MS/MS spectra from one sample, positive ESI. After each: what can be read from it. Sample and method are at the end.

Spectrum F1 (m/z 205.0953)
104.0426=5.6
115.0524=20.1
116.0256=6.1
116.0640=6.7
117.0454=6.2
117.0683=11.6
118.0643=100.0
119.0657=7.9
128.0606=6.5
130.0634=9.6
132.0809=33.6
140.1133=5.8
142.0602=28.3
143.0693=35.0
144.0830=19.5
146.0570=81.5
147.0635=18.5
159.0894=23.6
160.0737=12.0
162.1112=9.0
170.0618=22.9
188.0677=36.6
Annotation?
Ion C11H13N2O2+, likely [M+H]+ of C11H12N2O2; structure open. (p = 0.96). Retention time: 46 s.
Candidates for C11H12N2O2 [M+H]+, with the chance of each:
- 0.30 Tryptophan, NC(Cc1c[nH]c2ccccc12)C(=O)O
- 0.70 none of these
Fragment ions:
- 115.0524 C9H7+ (loss of C2H6N2O2)
- 117.0454 C7H5N2+ (loss of C4H8O2)
- 117.0683 C9H9+ (loss of C2H4N2O2)
- 118.0643 C8H8N+ (loss of C3H5NO2)
- 130.0634 C9H8N+ (loss of C2H5NO2)
- 132.0809 C9H10N+ (loss of C2H3NO2)
- 159.0894 C10H11N2+ (loss of CH2O2)
- 160.0737 C10H10NO+ (loss of CH3NO)
- 188.0677 C11H10NO2+ (loss of NH3)

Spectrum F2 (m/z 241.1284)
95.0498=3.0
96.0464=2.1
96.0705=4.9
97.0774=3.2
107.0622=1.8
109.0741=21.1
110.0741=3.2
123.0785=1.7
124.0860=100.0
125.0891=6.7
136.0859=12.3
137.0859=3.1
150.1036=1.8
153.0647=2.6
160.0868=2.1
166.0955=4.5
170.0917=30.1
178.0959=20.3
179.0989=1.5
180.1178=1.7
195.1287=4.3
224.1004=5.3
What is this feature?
Ion C10H17N4O3+, likely [M+H]+ of C10H16N4O3; structure open. Likely class: Peptidomimetics. (p = 0.95). Retention time: 197 s.
Candidates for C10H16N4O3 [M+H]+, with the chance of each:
- 0.21 Balenine, Cn1cnc(CC(NC(=O)CCN)C(=O)O)c1
- 0.79 none of these
Fragment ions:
- 109.0741 C6H9N2+ (loss of C4H8N2O3)
- 124.0860 C6H10N3+ (loss of C4H7NO3)
- 136.0859 C7H10N3+ (loss of C3H7NO3)
- 166.0955 C8H12N3O+ (loss of C2H5NO2)
- 170.0917 C7H12N3O2+ (loss of C3H5NO)
- 178.0959 C9H12N3O+ (loss of CH5NO2)
- 224.1004 C10H14N3O3+ (loss of NH3)

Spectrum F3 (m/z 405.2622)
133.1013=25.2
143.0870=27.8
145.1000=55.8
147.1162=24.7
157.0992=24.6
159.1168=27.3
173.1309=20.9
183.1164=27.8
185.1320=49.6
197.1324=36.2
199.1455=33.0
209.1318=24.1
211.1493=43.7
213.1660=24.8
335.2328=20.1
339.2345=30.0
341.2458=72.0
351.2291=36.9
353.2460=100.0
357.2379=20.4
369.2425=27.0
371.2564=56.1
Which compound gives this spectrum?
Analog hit: 1beta-Hydroxycholic acid | CC(CCC(=O)O)C1CCC2C3C(O)CC4CC(O)CC(O)C4(C)C3CC(O)C12C | [M+H-2H2O]+ | delta +15.9949 | +O. That gives C24H37O5+. The scaffold is a hypothesis. Retention time: 223 s.
Fragment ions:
- 133.1013 C10H13+
- 145.1000 C11H13+
- 147.1162 C11H15+
- 157.0992 C12H13+
- 159.1168 C12H15+
- 173.1309 C13H17+
- 183.1164 C14H15+
- 185.1320 C14H17+
- 197.1324 C15H17+
- 199.1455 C15H19+
- 209.1318 C16H17+ (loss of C8H20O5)
- 351.2291 C24H31O2+ (loss of 3 H2O)
- 369.2425 C24H33O3+ (loss of 2 H2O)

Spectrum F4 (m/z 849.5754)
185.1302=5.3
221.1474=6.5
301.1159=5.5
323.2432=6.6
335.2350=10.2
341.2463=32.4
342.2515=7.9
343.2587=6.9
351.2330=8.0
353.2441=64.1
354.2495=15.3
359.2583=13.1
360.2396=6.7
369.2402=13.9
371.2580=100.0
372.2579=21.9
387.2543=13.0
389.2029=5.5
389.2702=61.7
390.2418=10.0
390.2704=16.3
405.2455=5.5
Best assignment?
Ion formula probably C48H81O12+. (p = 0.56). Retention time: 224 s.
Fragment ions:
- 185.1302 C14H17+
- 323.2432 C16H35O6+
- 335.2350 C24H31O+
- 341.2463 C23H33O2+
- 343.2587 C23H35O2+
- 353.2441 C24H33O2+
- 359.2583 C23H35O3+
- 369.2402 C24H33O3+
- 371.2580 C24H35O3+
- 387.2543 C24H35O4+
- 389.2029 C15H33O11+
- 389.2702 C24H37O4+
- 405.2455 C20H37O8+

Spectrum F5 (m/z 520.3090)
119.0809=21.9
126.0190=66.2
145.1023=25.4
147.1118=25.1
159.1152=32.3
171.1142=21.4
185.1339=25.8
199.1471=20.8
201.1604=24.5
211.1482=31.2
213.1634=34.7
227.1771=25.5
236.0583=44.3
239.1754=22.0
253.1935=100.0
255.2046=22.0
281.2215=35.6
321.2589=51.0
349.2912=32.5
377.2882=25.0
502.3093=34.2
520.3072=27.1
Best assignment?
Level 3: related to the [M+H-2H2O]+ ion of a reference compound, CC(CCC(O)C(C)C(=O)NCCS(=O)(=O)O)C1CCC2C3C(O)CC4CC(O)CCC4(C)C3CC(O)C12C, with -H2O (-18.0106 Da). Ion formula C29H46NO5S+. The formula is firmer than the structure. Retention time: 238 s.
Fragment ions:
- 126.0190 C5H4NO3+
- 145.1023 C8H17S+
- 159.1152 C12H15+
- 171.1142 C13H15+
- 185.1339 C11H21S+
- 199.1471 C15H19+
- 201.1604 C15H21+
- 227.1771 C17H23+
- 236.0583 C8H14NO5S+
- 239.1754 C18H23+
- 253.1935 C19H25+
- 281.2215 C21H29+
- 377.2882 C24H41OS+ (loss of C5H5NO4)
- 520.3072 C29H46NO5S+ precursor

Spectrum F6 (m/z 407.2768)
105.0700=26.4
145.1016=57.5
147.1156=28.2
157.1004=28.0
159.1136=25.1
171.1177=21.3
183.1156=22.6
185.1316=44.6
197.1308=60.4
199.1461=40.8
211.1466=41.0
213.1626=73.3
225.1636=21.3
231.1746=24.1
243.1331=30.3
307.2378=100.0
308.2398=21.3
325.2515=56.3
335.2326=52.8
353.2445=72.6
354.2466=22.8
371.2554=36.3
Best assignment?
Level 3: C24H38O5 | [M+H]+ | 3-alpha-7-beta-12-keto or isomer | CC(CCC(=O)O)C1CCC2C3C(O)CC4CC(O)CCC4(C)C3CC(=O)C12C. Retention time: 245 s.
Fragment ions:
- 105.0700 C8H9+
- 145.1016 C11H13+
- 147.1156 C11H15+
- 157.1004 C12H13+
- 183.1156 C14H15+
- 185.1316 C14H17+
- 197.1308 C15H17+
- 199.1461 C15H19+
- 211.1466 C16H19+ (loss of C8H20O5)
- 213.1626 C16H21+ (loss of C8H18O5)
- 231.1746 C16H23O+ (loss of C8H16O4)
- 307.2378 C23H31+ (loss of CH8O5)
- 325.2515 C23H33O+ (loss of CH6O4)
- 335.2326 C24H31O+ (loss of H8O4)
- 353.2445 C24H33O2+ (loss of 3 H2O)
- 371.2554 C24H35O3+ (loss of 2 H2O)

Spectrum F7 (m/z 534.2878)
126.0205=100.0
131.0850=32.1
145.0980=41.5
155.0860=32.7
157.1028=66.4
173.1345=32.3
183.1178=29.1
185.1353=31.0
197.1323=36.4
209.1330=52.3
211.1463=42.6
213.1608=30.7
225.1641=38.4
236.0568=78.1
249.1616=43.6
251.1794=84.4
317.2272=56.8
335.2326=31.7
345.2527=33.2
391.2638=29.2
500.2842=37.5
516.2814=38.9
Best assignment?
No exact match. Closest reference: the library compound, CC(CCC(O)C(C)C(=O)NCCS(=O)(=O)O)C1CCC2C3C(O)CC4CC(O)CCC4(C)C3CC(O)C12C ([M+H-2H2O]+ 538.3197), shifted by -4.0313 (-H4). Ion formula C29H44NO6S+. Treat the relationship as a lead only. Retention time: 255 s.
Fragment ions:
- 126.0205 C2H8NO3S+
- 131.0850 C10H11+
- 155.0860 C12H11+
- 157.1028 C9H17S+
- 173.1345 C10H21S+
- 183.1178 C11H19S+
- 185.1353 C11H21S+
- 197.1323 C15H17+
- 211.1463 C16H19+
- 213.1608 C16H21+
- 236.0568 C8H14NO5S+
- 249.1616 C19H21+
- 335.2326 C24H31O+ (loss of C5H13NO5S)
- 345.2527 C26H33+ (loss of C3H11NO6S)

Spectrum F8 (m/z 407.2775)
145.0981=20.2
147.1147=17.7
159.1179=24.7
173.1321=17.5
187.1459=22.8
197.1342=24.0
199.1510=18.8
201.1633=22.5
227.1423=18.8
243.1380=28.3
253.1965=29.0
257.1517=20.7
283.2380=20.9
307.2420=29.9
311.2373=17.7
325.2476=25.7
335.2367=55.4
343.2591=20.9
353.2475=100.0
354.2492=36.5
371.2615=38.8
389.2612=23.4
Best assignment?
Ion formula C24H39O5+; adduct and structure open. (p = 0.99). Retention time: 278 s.
Fragment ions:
- 147.1147 C11H15+
- 173.1321 C13H17+
- 187.1459 C14H19+
- 201.1633 C15H21+
- 283.2380 C21H31+ (loss of C3H8O5)
- 307.2420 C23H31+ (loss of CH8O5)
- 311.2373 C22H31O+ (loss of C2H8O4)
- 325.2476 C23H33O+ (loss of CH6O4)
- 335.2367 C24H31O+ (loss of H8O4)
- 343.2591 C23H35O2+ (loss of CH2O2 + H2O)
- 353.2475 C24H33O2+ (loss of 3 H2O)

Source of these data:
Source given for the study: animalia
Mass spectrometer: maXis
Preparation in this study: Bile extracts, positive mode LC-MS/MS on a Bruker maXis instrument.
Material: bile
Method: positive mode LC-MS/MS, maXis
Data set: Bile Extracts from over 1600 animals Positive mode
Keywords: Bile Acids, Animals, Bile Salts
MassIVE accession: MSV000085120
